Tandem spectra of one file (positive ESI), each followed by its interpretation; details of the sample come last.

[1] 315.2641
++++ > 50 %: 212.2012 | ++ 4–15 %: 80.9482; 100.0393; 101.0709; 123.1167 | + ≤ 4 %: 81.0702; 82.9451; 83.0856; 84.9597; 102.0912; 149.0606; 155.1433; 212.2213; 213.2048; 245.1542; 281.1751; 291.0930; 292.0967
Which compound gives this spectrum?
Ion formula C17H35N2O3+; adduct and structure open. Retention 3.0 min.
Ranked candidates for C17H34N2O3 [M+H]+: 2-[3-(decanoylamino)propyl-dimethylazaniumyl]acetate, CCCCCCCCCC(=O)NCCC[N+](C)(C)CC(=O)[O-] 0.53; none of these 0.47
Peak assignments: 100.0393 C4H6NO2+; 101.0709 C4H9N2O+; 123.1167 C9H15+ (loss of C8H20N2O3); 212.2012 C13H26NO+ (loss of C4H9NO2)

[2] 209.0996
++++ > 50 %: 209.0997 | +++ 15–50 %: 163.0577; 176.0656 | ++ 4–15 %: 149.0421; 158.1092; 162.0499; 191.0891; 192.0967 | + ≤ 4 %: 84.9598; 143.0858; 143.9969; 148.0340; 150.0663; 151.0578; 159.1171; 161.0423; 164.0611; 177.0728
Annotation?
Ion formula C12H17OS+; adduct and structure open. Retention 2.9 min.
Peak assignments: 143.0858 C11H11+ (loss of CH6OS); 149.0421 C9H9S+ (loss of C3H8O); 151.0578 C9H11S+ (loss of C3H6O); 158.1092 C12H14+•; 159.1171 C12H15+ (loss of H2OS); 161.0423 C10H9S+ (loss of C2H8O); 162.0499 C10H10S+•; 163.0577 C10H11S+ (loss of C2H6O); 176.0656 C11H12S+•; 177.0728 C11H13S+ (loss of CH4O); 191.0891 C12H15S+ (loss of H2O); 192.0967 C12H16S+•; 209.0997 precursor

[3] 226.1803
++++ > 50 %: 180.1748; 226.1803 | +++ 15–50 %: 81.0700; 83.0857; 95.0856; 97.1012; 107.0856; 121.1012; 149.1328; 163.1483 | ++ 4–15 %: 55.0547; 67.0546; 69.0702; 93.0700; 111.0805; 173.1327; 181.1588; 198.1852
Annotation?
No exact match. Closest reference: Brassylic acid, O=C(O)CCCCCCCCCCCC(=O)O ([M+H-H2O]+ 227.1642), shifted by -0.9840 (+HN -O). That gives C13H24NO2+. Likely change: O replaced by NH (such as acid to amide). Treat the relationship as a lead only. Retention 3.0 min.
Peak assignments: 81.0700 C6H9+ (loss of C7H15NO2); 83.0857 C6H11+ (loss of C7H13NO2); 93.0700 C7H9+ (loss of C6H15NO2); 95.0856 C7H11+ (loss of C6H13NO2); 97.1012 C7H13+ (loss of C6H11NO2); 107.0856 C8H11+ (loss of C5H13NO2); 111.0805 C7H11O+ (loss of C6H13NO); 121.1012 C9H13+ (loss of C4H11NO2); 149.1328 C11H17+ (loss of C2H7NO2); 163.1483 C12H19+ (loss of CH5NO2); 173.1327 C13H17+ (loss of 2 H2O + NH3); 180.1748 C12H22N+ (loss of CH2O2); 181.1588 C12H21O+ (loss of CH3NO); 226.1803 precursor

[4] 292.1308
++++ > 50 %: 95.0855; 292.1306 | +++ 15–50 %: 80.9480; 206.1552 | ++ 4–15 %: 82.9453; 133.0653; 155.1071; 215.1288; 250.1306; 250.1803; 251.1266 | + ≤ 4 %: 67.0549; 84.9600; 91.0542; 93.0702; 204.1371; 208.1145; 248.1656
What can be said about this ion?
Ion formula C17H19NNaO2+; adduct and structure open. This ion alone may not settle the call. Retention 3.2 min.
Peak assignments: 95.0855 C7H11+ (loss of C10H8NNaO2); 133.0653 C9H9O+ (loss of C8H10NNaO); 155.1071 C9H15O2+ (loss of C8H4NNa); 292.1306 precursor

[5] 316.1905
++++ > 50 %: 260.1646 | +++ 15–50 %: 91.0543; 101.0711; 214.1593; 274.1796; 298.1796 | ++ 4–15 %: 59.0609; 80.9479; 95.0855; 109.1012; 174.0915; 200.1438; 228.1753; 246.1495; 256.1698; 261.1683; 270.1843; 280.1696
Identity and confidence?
C19H26NO3+; most likely C19H25NO3 as [M+H]+. No structure assigned. Retention 3.4 min.
Peak assignments: 91.0543 C7H7+; 95.0855 C7H11+; 109.1012 C8H13+; 174.0915 C11H12NO+ (loss of C8H14O2); 200.1438 C14H18N+ (loss of C5H8O3); 214.1593 C15H20N+ (loss of C4H6O3); 228.1753 C16H22N+ (loss of C3H4O3); 246.1495 C15H20NO2+ (loss of C4H6O); 256.1698 C17H22NO+ (loss of C2H4O2); 260.1646 C16H22NO2+ (loss of C3H4O); 270.1843 C18H24NO+ (loss of CH2O2); 274.1796 C17H24NO2+ (loss of C2H2O); 280.1696 C19H22NO+ (loss of 2 H2O); 298.1796 C19H24NO2+ (loss of H2O)

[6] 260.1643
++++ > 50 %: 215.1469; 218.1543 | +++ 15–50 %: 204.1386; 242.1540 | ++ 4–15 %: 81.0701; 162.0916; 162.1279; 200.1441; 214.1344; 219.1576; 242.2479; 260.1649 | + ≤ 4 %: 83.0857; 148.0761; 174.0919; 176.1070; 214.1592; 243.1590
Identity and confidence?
Ion formula C16H22NO2+; adduct and structure open. Retention 3.1 min.
Peak assignments: 81.0701 C6H9+ (loss of C10H13NO2); 162.0916 C10H12NO+ (loss of C6H10O); 162.1279 C11H16N+ (loss of C5H6O2); 200.1441 C14H18N+ (loss of C2H4O2); 204.1386 C13H18NO+ (loss of C3H4O); 218.1543 C14H20NO+ (loss of C2H2O); 242.1540 C16H20NO+ (loss of H2O); 260.1649 precursor

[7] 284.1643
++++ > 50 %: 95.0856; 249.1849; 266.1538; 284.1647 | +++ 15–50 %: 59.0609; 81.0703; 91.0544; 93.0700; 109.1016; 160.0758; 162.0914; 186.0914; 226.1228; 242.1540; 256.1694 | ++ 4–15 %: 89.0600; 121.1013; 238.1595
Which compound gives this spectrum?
Ion formula C18H22NO2+; adduct and structure open. Retention 3.2 min.
Peak assignments: 81.0703 C6H9+; 91.0544 C7H7+ (loss of C11H15NO2); 93.0700 C7H9+ (loss of C11H13NO2); 95.0856 C7H11+ (loss of C11H11NO2); 109.1016 C8H13+ (loss of C10H9NO2); 121.1013 C9H13+ (loss of C9H9NO2); 160.0758 C10H10NO+ (loss of C8H12O); 162.0914 C10H12NO+ (loss of C8H10O); 186.0914 C12H12NO+ (loss of C6H10O); 226.1228 C15H16NO+ (loss of C3H6O); 238.1595 C17H20N+ (loss of CH2O2); 242.1540 C16H20NO+ (loss of C2H2O); 256.1694 C17H22NO+ (loss of CO); 266.1538 C18H20NO+ (loss of H2O); 284.1647 precursor

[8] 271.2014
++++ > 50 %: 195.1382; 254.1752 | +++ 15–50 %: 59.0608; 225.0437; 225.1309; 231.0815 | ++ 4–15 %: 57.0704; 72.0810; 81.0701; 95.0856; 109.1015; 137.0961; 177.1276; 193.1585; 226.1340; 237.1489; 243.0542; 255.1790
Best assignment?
Ion formula C14H27N2O3+; adduct and structure open. Retention 3.0 min.
Peak assignments: 57.0704 C4H9+; 59.0608 C2H7N2+; 72.0810 C4H10N+ (loss of C10H17NO3); 81.0701 C6H9+ (loss of C8H18N2O3); 95.0856 C7H11+ (loss of C7H16N2O3); 109.1015 C8H13+ (loss of C6H14N2O3); 137.0961 C9H13O+ (loss of C5H14N2O2); 177.1276 C12H17O+ (loss of C2H10N2O2); 193.1585 C13H21O+ (loss of CH6N2O2); 195.1382 C12H19O2+ (loss of C2H8N2O); 254.1752 C14H24NO3+ (loss of NH3)

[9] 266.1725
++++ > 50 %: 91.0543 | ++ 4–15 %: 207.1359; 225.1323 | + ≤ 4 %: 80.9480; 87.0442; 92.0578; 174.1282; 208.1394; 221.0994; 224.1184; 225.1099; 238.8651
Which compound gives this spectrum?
C13H25NNaO3+; most likely C13H25NO3 as [M+Na]+. No structure assigned. This ion alone may not settle the call. Retention 3.0 min.
Peak assignments: 91.0543 C7H7+ (loss of C6H18NNaO3); 207.1359 C11H20NaO2+ (loss of C2H5NO)

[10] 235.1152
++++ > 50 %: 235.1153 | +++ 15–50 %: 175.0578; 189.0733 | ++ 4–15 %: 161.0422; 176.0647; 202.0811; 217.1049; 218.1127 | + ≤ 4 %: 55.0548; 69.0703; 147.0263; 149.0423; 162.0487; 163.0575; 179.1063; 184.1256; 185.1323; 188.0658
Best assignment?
Ion formula C14H19OS+; adduct and structure open. Retention 3.3 min.
Peak assignments: 69.0703 C5H9+ (loss of C9H10OS); 147.0263 C9H7S+ (loss of C5H12O); 161.0422 C10H9S+ (loss of C4H10O); 175.0578 C11H11S+ (loss of C3H8O); 176.0647 C11H12S+•; 189.0733 C12H13S+ (loss of C2H6O); 202.0811 C13H14S+•; 217.1049 C14H17S+ (loss of H2O); 218.1127 C14H18S+•; 235.1153 precursor

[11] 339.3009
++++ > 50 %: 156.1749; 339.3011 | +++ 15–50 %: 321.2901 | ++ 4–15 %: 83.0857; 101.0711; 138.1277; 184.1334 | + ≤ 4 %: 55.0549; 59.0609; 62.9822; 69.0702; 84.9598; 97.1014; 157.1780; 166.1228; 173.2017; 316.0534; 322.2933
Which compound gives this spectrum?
Ion formula C20H39N2O2+; adduct and structure open. Retention 3.4 min.
Peak assignments: 59.0609 C2H7N2+; 83.0857 C6H11+; 97.1014 C7H13+; 101.0711 C4H9N2O+; 138.1277 C9H16N+; 156.1749 C10H22N+ (loss of C10H17NO2); 184.1334 C10H18NO2+ (loss of C10H21N); 321.2901 C20H37N2O+ (loss of H2O); 339.3011 precursor

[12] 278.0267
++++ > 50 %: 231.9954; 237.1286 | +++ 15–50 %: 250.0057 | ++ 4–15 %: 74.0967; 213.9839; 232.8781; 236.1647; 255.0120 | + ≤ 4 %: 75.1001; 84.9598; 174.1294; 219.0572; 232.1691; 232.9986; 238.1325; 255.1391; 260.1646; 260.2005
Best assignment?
Unassigned. Retention 3.4 min.

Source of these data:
Source given for the study: environmental samples
MS platform: Q Exactive
Preparation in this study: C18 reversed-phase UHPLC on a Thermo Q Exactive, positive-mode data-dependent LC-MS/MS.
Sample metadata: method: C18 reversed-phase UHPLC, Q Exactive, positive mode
Project: EMP 500 Metabolomics
